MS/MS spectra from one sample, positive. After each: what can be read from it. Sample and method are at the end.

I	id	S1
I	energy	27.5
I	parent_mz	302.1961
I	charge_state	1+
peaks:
moz = 55.055; y = 37; ann = C4H7+
moz = 67.055; y = 33; ann = C5H7+
moz = 79.055; y = 49; ann = C6H7+
moz = 81.070; y = 55; ann = C6H9+
moz = 83.050; y = 58; ann = C5H7O+
moz = 91.055; y = 48; ann = C7H7+
moz = 93.070; y = 50; ann = C7H9+
moz = 105.070; y = 62; ann = C8H9+ (C7H19NO5 lost)
moz = 107.086; y = 100; ann = C8H11+ (C7H17NO5 lost)
moz = 121.101; y = 39; ann = C9H13+ (C6H15NO5 lost)
END
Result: Ion C15H28NO5+, likely [M+NH4]+ of C15H24O5; structure open. Estimated probability 0.98.

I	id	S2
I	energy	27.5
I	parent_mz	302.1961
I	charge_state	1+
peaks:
moz = 69.071; y = 7; ann = C5H9+
moz = 71.050; y = 45; ann = C4H7O+
moz = 79.055; y = 10; ann = C6H7+
moz = 81.070; y = 6; ann = C6H9+
moz = 83.050; y = 15; ann = C5H7O+
moz = 93.070; y = 26; ann = C7H9+
moz = 95.086; y = 7; ann = C7H11+
moz = 99.044; y = 100; ann = C5H7O2+
moz = 111.044; y = 7; ann = C6H7O2+ (C9H21NO3 lost)
moz = 121.101; y = 12; ann = C9H13+ (C6H15NO5 lost)
END
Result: Ion C15H28NO5+, likely [M+NH4]+ of C15H24O5; structure open. Estimated probability 0.99.

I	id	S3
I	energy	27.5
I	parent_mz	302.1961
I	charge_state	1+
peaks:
moz = 67.055; y = 39; ann = C5H7+
moz = 71.050; y = 45; ann = C4H7O+
moz = 79.055; y = 50; ann = C6H7+
moz = 81.070; y = 100; ann = C6H9+
moz = 91.055; y = 53; ann = C7H7+
moz = 93.070; y = 55; ann = C7H9+
moz = 95.086; y = 43; ann = C7H11+
moz = 105.070; y = 69; ann = C8H9+ (C7H19NO5 lost)
moz = 107.086; y = 46; ann = C8H11+ (C7H17NO5 lost)
moz = 119.086; y = 45; ann = C9H11+ (C6H17NO5 lost)
END
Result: Ion C15H28NO5+, likely [M+NH4]+ of C15H24O5; structure open. Estimated probability 0.97.

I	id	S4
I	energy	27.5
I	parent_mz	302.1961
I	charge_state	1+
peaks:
moz = 55.055; y = 50; ann = C4H7+
moz = 67.055; y = 64; ann = C5H7+
moz = 71.050; y = 66; ann = C4H7O+
moz = 79.055; y = 60; ann = C6H7+
moz = 81.070; y = 100; ann = C6H9+
moz = 85.029; y = 48; ann = C4H5O2+
moz = 91.055; y = 87; ann = C7H7+
moz = 93.070; y = 80; ann = C7H9+
moz = 95.049; y = 70; ann = C6H7O+
moz = 105.070; y = 52; ann = C8H9+ (C7H19NO5 lost)
END
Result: Ion C15H28NO5+, likely [M+NH4]+ of C15H24O5; structure open. Estimated probability 0.98.

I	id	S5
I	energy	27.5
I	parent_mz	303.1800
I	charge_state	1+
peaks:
moz = 55.055; y = 17; ann = C4H7+
moz = 67.055; y = 17; ann = C5H7+
moz = 69.034; y = 20; ann = C4H5O+
moz = 79.055; y = 16; ann = C6H7+
moz = 81.070; y = 100; ann = C6H9+
moz = 85.029; y = 63; ann = C4H5O2+
moz = 93.070; y = 15; ann = C7H9+
moz = 95.086; y = 19; ann = C7H11+
moz = 97.029; y = 15; ann = C5H5O2+
moz = 123.117; y = 64; ann = C9H15+ (C6H12O6 lost)
END
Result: Composition C15H27O6+; not identified further. Estimated probability 1.00.

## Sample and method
Source given for the study: Illicium henryi
Acquired on: Q Exactive
Project: Reference metabolome of Illicium henryi, several tissues, redundant spectra removed
